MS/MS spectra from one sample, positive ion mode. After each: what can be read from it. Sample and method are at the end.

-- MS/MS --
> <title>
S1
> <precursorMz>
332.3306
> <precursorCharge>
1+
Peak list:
91.0541  999 = C7H7+
332.3309  683 = C23H42N+ precursor
58.0651  397 = C3H8N+
240.2687  235 = C16H34N+ (loss of C7H8)
Result: [M]+ of C23H42N: Benzyl-dimethyl-tetradecylammonium, CCCCCCCCCCCCCC[N+](C)(C)Cc1ccccc1, or an isomer much like it. Likely class: Benzene and substituted derivatives. RT 885 s. CE 50.
Chance of each structure for C23H42N [M]+: Benzyl-dimethyl-tetradecylammonium, CCCCCCCCCCCCCC[N+](C)(C)Cc1ccccc1, p=0.96; not listed, p=0.04

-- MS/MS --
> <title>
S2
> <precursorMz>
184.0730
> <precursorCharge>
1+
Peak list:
86.0964  999 = C5H12N+ (loss of H3PO4)
184.0731  589 = C5H15NO4P+ precursor
125.0000  426 = C2H6O4P+ (loss of C3H9N)
158.8040  239
86.0602  233 = C4H8NO+ (loss of CH7O3P)
Result: Ion formula C5H15NO4P+; adduct and structure open. RT 885 s. CE 50.

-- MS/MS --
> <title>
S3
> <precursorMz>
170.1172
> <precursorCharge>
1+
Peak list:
55.0542  999 = C4H7+
107.0849  597 = C8H11+ (loss of CH5NO2)
48.9187  575
61.0638  506 = C3H9O+
125.0490  472
Result: Ion formula C9H16NO2+; adduct and structure open. RT 886 s. CE 50.

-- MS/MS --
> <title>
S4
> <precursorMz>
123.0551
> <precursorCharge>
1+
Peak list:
123.0552  999 = C6H7N2O+ precursor
80.0493  224 = C5H6N+ (loss of HNCO)
76.0942  111
46.9700  35
Result: Likely formula C6H6N2O ([M+H]+, ion C6H7N2O+). RT 886 s. CE 50.
Chance of each structure for C6H6N2O [M+H]+: Nicotinamide, NC(=O)c1cccnc1, p=0.43; Isonicotinamide, NC(=O)c1ccncc1, p=0.09; 4H-pyrrolo[1,2-e][1,2,5]oxadiazine, C1=NOc2cccn2C1, p=0.07; not listed, p=0.41

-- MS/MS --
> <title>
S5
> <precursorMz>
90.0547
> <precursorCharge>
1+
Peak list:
44.0494  999 = C2H6N+ (loss of CH2O2)
72.0808  372
45.0334  110 = C2H5O+ (loss of CH3NO)
62.8860  82
69.9693  69
Result: Likely formula C3H7NO2 ([M+H]+, ion C3H8NO2+). RT 887 s. CE 50.
Chance of each structure for C3H7NO2 [M+H]+: Alanine, CC(N)C(=O)O, p=0.50; Sarcosine, CNCC(=O)O, p=0.13; not listed, p=0.37

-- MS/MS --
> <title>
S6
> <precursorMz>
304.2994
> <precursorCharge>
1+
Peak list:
91.0541  999 = C7H7+
304.2993  742 = C21H38N+ precursor
58.0651  328 = C3H8N+
212.2364  242 = C14H30N+ (loss of C7H8)
267.0522  34
118.0498  33
285.0729  31
Result: [M]+ of C21H38N: Benzododecinium, CCCCCCCCCCCC[N+](C)(C)Cc1ccccc1, or an isomer much like it. RT 888 s. CE 50.
Chance of each structure for C21H38N [M]+: Benzododecinium, CCCCCCCCCCCC[N+](C)(C)Cc1ccccc1, p=0.97; not listed, p=0.03

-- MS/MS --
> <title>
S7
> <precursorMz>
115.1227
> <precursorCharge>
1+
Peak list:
72.0807  999 = C4H10N+ (loss of C2H5N)
70.0650  389 = C4H8N+ (loss of C2H7N)
55.0543  234 = C4H7+ (loss of C2H8N2)
115.1232  99 = C6H15N2+ precursor
98.0965  82 = C6H12N+ (loss of NH3)
44.0496  70 = C2H6N+ (loss of C4H9N)
101.1064  56 = C5H13N2+ (loss of CH2)
Result: Likely formula C6H14N2 ([M+H]+, ion C6H15N2+). RT 889 s. CE 50.
Chance of each structure for C6H14N2 [M+H]+: 2,4,5-trimethylimidazolidine, CC1NC(C)C(C)N1, p=0.05; 2-methyl-1,3-diazepane, CC1NCCCCN1, p=0.04; N'-ethenylbutane-1,4-diamine, C=CNCCCCN, p=0.04; 2-(aziridin-1-yl)-2-methylpropan-1-amine, CC(C)(CN)N1CC1, p=0.03; not listed, p=0.84

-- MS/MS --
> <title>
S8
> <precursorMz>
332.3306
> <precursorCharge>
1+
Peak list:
91.0542  999 = C7H7+
332.3311  827 = C23H42N+ precursor
58.0651  369 = C3H8N+
240.2688  291 = C16H34N+ (loss of C7H8)
Result: [M]+ of C23H42N: Benzyl-dimethyl-tetradecylammonium, CCCCCCCCCCCCCC[N+](C)(C)Cc1ccccc1, or an isomer much like it. Likely class: Benzene and substituted derivatives. RT 890 s. CE 50.
Chance of each structure for C23H42N [M]+: Benzyl-dimethyl-tetradecylammonium, CCCCCCCCCCCCCC[N+](C)(C)Cc1ccccc1, p=0.97; not listed, p=0.03

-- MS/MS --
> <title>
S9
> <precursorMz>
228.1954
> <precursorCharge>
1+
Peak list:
81.0700  999 = C6H9+
55.0543  844 = C4H7+
95.0856  823 = C7H11+
67.0541  643 = C5H7+
109.1015  565 = C8H13+
51.0492  379
Result: Ion formula C13H26NO2+; adduct and structure open. RT 890 s. CE 50.

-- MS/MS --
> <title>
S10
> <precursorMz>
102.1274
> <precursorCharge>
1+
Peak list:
102.1276  999 = C6H16N+ precursor
74.0966  76 = C4H12N+ (loss of C2H4)
58.0651  76 = C3H8N+ (loss of C3H8)
94.1062  55
46.0650  50 = C2H8N+ (loss of C4H8)
72.0805  48 = C4H10N+ (loss of C2H6)
42.0656  43
Result: Likely formula C6H15N ([M+H]+, ion C6H16N+). RT 890 s. CE 50.
Chance of each structure for C6H15N [M+H]+: Triethylamine, CCN(CC)CC, p=0.45; not listed, p=0.55

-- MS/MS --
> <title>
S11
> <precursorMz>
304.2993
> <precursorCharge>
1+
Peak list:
91.0542  999 = C7H7+
304.2997  773 = C21H38N+ precursor
58.0651  365 = C3H8N+
212.2374  234 = C14H30N+ (loss of C7H8)
Result: [M]+ of C21H38N: Benzododecinium, CCCCCCCCCCCC[N+](C)(C)Cc1ccccc1, or an isomer much like it. Likely class: Benzene and substituted derivatives. RT 892 s. CE 50.
Chance of each structure for C21H38N [M]+: Benzododecinium, CCCCCCCCCCCC[N+](C)(C)Cc1ccccc1, p=0.97; not listed, p=0.03

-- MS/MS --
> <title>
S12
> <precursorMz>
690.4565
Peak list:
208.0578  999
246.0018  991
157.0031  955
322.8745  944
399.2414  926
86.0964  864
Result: No annotation. RT 893 s. CE 50.

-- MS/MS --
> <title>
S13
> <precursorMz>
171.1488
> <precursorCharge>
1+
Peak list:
72.0444  999 = C3H6NO+ (loss of C6H13N)
46.0652  896 = C2H8N+
89.0709  665 = C3H9N2O+ (loss of C6H10)
55.0542  414 = C4H7+
171.1496  272 = C9H19N2O+ precursor
90.9383  232
64.8963  208
Result: 3-Cyclohexyl-1,1-dimethylurea, CN(C)C(=O)NC1CCCCC1; C9H18N2O, [M+H]+. No standard was run. Likely class: Organic carbonic acids and derivatives. RT 894 s. CE 50.
Chance of each structure for C9H18N2O [M+H]+: 3-Cyclohexyl-1,1-dimethylurea, CN(C)C(=O)NC1CCCCC1, p=0.90; not listed, p=0.10

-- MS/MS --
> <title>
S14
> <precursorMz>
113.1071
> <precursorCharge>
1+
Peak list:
113.1072  999 = C6H13N2+ precursor
70.0650  304 = C4H8N+ (loss of C2H5N)
96.0807  192 = C6H10N+ (loss of NH3)
44.0495  69 = C2H6N+ (loss of C4H7N)
42.0339  57 = C2H4N+ (loss of C4H9N)
69.0451  45 = C3H5N2+ (loss of C3H8)
Result: Ion formula C6H13N2+; adduct and structure open. RT 894 s. CE 50.

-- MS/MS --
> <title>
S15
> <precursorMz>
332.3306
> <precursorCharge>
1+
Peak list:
91.0541  999 = C7H7+
332.3308  846 = C23H42N+ precursor
58.0651  397 = C3H8N+
240.2688  303 = C16H34N+ (loss of C7H8)
149.9213  24
Result: Ion formula C23H42N+; adduct and structure open. Likely class: Benzene and substituted derivatives. RT 894 s. CE 50.

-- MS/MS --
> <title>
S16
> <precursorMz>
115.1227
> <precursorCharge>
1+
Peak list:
72.0808  999 = C4H10N+ (loss of C2H5N)
70.0650  350 = C4H8N+ (loss of C2H7N)
55.0542  283 = C4H7+ (loss of C2H8N2)
44.0494  100 = C2H6N+ (loss of C4H9N)
115.1233  87 = C6H15N2+ precursor
98.0969  60 = C6H12N+ (loss of NH3)
87.0917  60 = C4H11N2+ (loss of C2H4)
60.0474  57
Result: Likely formula C6H14N2 ([M+H]+, ion C6H15N2+). RT 895 s. CE 50.
Chance of each structure for C6H14N2 [M+H]+: 2,4,5-trimethylimidazolidine, CC1NC(C)C(C)N1, p=0.05; 2-methyl-1,3-diazepane, CC1NCCCCN1, p=0.04; N'-ethenylbutane-1,4-diamine, C=CNCCCCN, p=0.04; 2-(aziridin-1-yl)-2-methylpropan-1-amine, CC(C)(CN)N1CC1, p=0.03; not listed, p=0.84

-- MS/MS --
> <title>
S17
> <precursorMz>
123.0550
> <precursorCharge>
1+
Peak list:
123.0553  999 = C6H7N2O+ precursor
80.0494  163 = C5H6N+ (loss of HNCO)
76.0941  65
96.0444  35 = C5H6NO+ (loss of HCN)
62.0349  28
112.1181  24
Result: Likely formula C6H6N2O ([M+H]+, ion C6H7N2O+). RT 896 s. CE 50.
Chance of each structure for C6H6N2O [M+H]+: Nicotinamide, NC(=O)c1cccnc1, p=0.30; Isonicotinamide, NC(=O)c1ccncc1, p=0.30; not listed, p=0.40

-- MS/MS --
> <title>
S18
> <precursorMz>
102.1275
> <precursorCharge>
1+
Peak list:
102.1276  999 = C6H16N+ precursor
74.0965  156 = C4H12N+ (loss of C2H4)
58.0652  66 = C3H8N+ (loss of C3H8)
90.0075  55
Result: Ion formula C6H16N+; adduct and structure open. Likely class: Organonitrogen compounds. May be an in-source fragment. RT 896 s. CE 50.

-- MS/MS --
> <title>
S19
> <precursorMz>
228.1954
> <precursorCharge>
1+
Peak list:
95.0856  999 = C7H11+
67.0544  582 = C5H7+
81.0698  426 = C6H9+
83.0856  370 = C6H11+
109.1011  302 = C8H13+
225.2289  298
223.1787  293
71.0378  293
Result: Ion formula C13H26NO2+; adduct and structure open. RT 896 s. CE 50.

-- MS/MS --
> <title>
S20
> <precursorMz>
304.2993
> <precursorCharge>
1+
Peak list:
91.0541  999 = C7H7+
304.3000  579 = C21H38N+ precursor
58.0651  311 = C3H8N+
212.2365  208 = C14H30N+ (loss of C7H8)
256.7740  39
64.0491  38
161.8224  34
Result: Ion formula C21H38N+; adduct and structure open. Likely class: Benzene and substituted derivatives. RT 897 s. CE 50.

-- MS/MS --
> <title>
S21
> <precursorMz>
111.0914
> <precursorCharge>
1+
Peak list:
111.0916  999 = C6H11N2+ precursor
70.0651  155 = C4H8N+ (loss of C2H3N)
40.9792  11
58.9882  11
Result: Ion formula C6H11N2+; adduct and structure open. RT 898 s. CE 50.

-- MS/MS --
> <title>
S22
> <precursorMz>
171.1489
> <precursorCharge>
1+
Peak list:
46.0652  999 = C2H8N+
72.0445  879 = C3H6NO+ (loss of C6H13N)
89.0711  562 = C3H9N2O+ (loss of C6H10)
83.0856  361 = C6H11+ (piece *C1CCCCC1)
55.0544  262 = C4H7+
Result: 3-Cyclohexyl-1,1-dimethylurea, CN(C)C(=O)NC1CCCCC1; C9H18N2O, [M+H]+. No standard was run. Likely class: Organic carbonic acids and derivatives. RT 898 s. CE 50.
Chance of each structure for C9H18N2O [M+H]+: 3-Cyclohexyl-1,1-dimethylurea, CN(C)C(=O)NC1CCCCC1, p=0.92; not listed, p=0.08

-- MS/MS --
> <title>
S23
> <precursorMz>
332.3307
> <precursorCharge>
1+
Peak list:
91.0542  999 = C7H7+
332.3315  827 = C23H42N+ precursor
58.0651  406 = C3H8N+
240.2682  289 = C16H34N+ (loss of C7H8)
120.9274  22
Result: [M]+ of C23H42N: Benzyl-dimethyl-tetradecylammonium, CCCCCCCCCCCCCC[N+](C)(C)Cc1ccccc1, or an isomer much like it. Likely class: Benzene and substituted derivatives. RT 899 s. CE 50.
Chance of each structure for C23H42N [M]+: Benzyl-dimethyl-tetradecylammonium, CCCCCCCCCCCCCC[N+](C)(C)Cc1ccccc1, p=0.97; not listed, p=0.03

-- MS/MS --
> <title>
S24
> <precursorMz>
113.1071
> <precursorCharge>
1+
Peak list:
113.1072  999 = C6H13N2+ precursor
70.0651  351 = C4H8N+ (loss of C2H5N)
96.0806  304 = C6H10N+ (loss of NH3)
44.0495  79 = C2H6N+ (loss of C4H7N)
42.0338  62 = C2H4N+ (loss of C4H9N)
81.9781  39
Result: Ion formula C6H13N2+; adduct and structure open. RT 899 s. CE 50.

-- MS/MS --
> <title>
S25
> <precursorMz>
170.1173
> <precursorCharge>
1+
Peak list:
55.0543  999 = C4H7+
107.0862  398 = C8H11+ (loss of CH5NO2)
158.9536  338
79.0936  308
69.0835  304
Result: Ion formula C9H16NO2+; adduct and structure open. RT 899 s. CE 50.

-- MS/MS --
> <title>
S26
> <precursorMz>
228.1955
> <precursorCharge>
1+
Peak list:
95.0855  999 = C7H11+
67.0543  551 = C5H7+
81.0699  377 = C6H9+
208.9043  343
109.1010  333 = C8H13+
142.0521  312
55.0544  301 = C4H7+
52.9889  261
50.9915  252
Result: Ion formula C13H26NO2+; adduct and structure open. RT 901 s. CE 50.

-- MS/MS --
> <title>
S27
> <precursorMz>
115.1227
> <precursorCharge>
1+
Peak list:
72.0808  999 = C4H10N+ (loss of C2H5N)
70.0652  460 = C4H8N+ (loss of C2H7N)
55.0544  270 = C4H7+ (loss of C2H8N2)
115.1229  85 = C6H15N2+ precursor
50.9958  71
98.0966  67 = C6H12N+ (loss of NH3)
Result: Likely formula C6H14N2 ([M+H]+, ion C6H15N2+). RT 901 s. CE 50.
Chance of each structure for C6H14N2 [M+H]+: 2,4,5-trimethylimidazolidine, CC1NC(C)C(C)N1, p=0.05; 2-methyl-1,3-diazepane, CC1NCCCCN1, p=0.04; N'-ethenylbutane-1,4-diamine, C=CNCCCCN, p=0.04; 2-(aziridin-1-yl)-2-methylpropan-1-amine, CC(C)(CN)N1CC1, p=0.03; not listed, p=0.84

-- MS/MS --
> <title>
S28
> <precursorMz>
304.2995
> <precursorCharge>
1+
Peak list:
91.0542  999 = C7H7+
304.2995  445 = C21H38N+ precursor
58.0651  377 = C3H8N+
212.2383  232
71.0215  36
193.2051  30
Result: [M]+ of C21H38N: Benzododecinium, CCCCCCCCCCCC[N+](C)(C)Cc1ccccc1, or an isomer much like it. Likely class: Benzene and substituted derivatives. RT 902 s. CE 50.
Chance of each structure for C21H38N [M]+: Benzododecinium, CCCCCCCCCCCC[N+](C)(C)Cc1ccccc1, p=0.97; not listed, p=0.03

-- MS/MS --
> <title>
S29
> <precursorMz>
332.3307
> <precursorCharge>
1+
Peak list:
91.0542  999 = C7H7+
332.3311  760 = C23H42N+ precursor
58.0651  410 = C3H8N+
240.2681  268 = C16H34N+ (loss of C7H8)
Result: [M]+ of C23H42N: Benzyl-dimethyl-tetradecylammonium, CCCCCCCCCCCCCC[N+](C)(C)Cc1ccccc1, or an isomer much like it. Likely class: Benzene and substituted derivatives. RT 903 s. CE 50.
Chance of each structure for C23H42N [M]+: Benzyl-dimethyl-tetradecylammonium, CCCCCCCCCCCCCC[N+](C)(C)Cc1ccccc1, p=0.97; not listed, p=0.03

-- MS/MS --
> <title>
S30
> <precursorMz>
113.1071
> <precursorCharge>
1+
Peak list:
113.1073  999 = C6H13N2+ precursor
70.0650  309 = C4H8N+ (loss of C2H5N)
96.0807  252 = C6H10N+ (loss of NH3)
44.0495  59 = C2H6N+ (loss of C4H7N)
65.0597  50
60.8883  42
103.0562  42
50.0766  38
Result: Ion formula C6H13N2+; adduct and structure open. RT 904 s. CE 50.
Chance of each structure for C6H12N2 [M+H]+: 2,4,5-trimethyl-2,3-dihydro-1H-imidazole, CC1=C(C)NC(C)N1, p=0.06; 5,6-dimethyl-1,2,3,6-tetrahydropyrazine, CC1=NCCNC1C, p=0.06; 1,2,3,6,7,8-hexahydro-1,4-diazocine, C1=NCCNCCC1, p=0.06; 1-[(2R)-pyrrolidin-2-yl]ethanimine, CC(=N)C1CCCN1, p=0.03; not listed, p=0.79

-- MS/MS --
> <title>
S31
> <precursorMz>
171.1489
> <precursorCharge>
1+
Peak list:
46.0651  999 = C2H8N+
72.0446  929 = C3H6NO+ (loss of C6H13N)
89.0711  852 = C3H9N2O+ (loss of C6H10)
55.0544  743 = C4H7+
171.1498  601 = C9H19N2O+ precursor
168.9807  337
Result: Likely formula C9H18N2O ([M+H]+, ion C9H19N2O+). RT 904 s. CE 50.
Chance of each structure for C9H18N2O [M+H]+: 3-Cyclohexyl-1,1-dimethylurea, CN(C)C(=O)NC1CCCCC1, p=0.42; not listed, p=0.58

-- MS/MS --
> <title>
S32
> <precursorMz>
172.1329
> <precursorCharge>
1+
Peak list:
67.0543  999 = C5H7+
109.1015  729 = C8H13+ (loss of CH5NO2)
125.9586  215
160.8387  209
Result: Ion formula C9H18NO2+; adduct and structure open. RT 905 s. CE 50.

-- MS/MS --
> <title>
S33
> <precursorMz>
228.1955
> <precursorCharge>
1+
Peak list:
55.0541  999 = C4H7+
95.0855  993 = C7H11+
109.1014  972 = C8H13+
67.0544  930 = C5H7+
81.0699  896 = C6H9+
214.7696  631
Result: Ion formula C13H26NO2+; adduct and structure open. RT 906 s. CE 50.

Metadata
Sample origin: Homo sapiens (uninfected)
Acquired on: Thermo Orbitrap Exploris 240
Health: uninfected
Treatment: vehicle (DMSO)
Time: 8 h
Material: red blood cells
Sample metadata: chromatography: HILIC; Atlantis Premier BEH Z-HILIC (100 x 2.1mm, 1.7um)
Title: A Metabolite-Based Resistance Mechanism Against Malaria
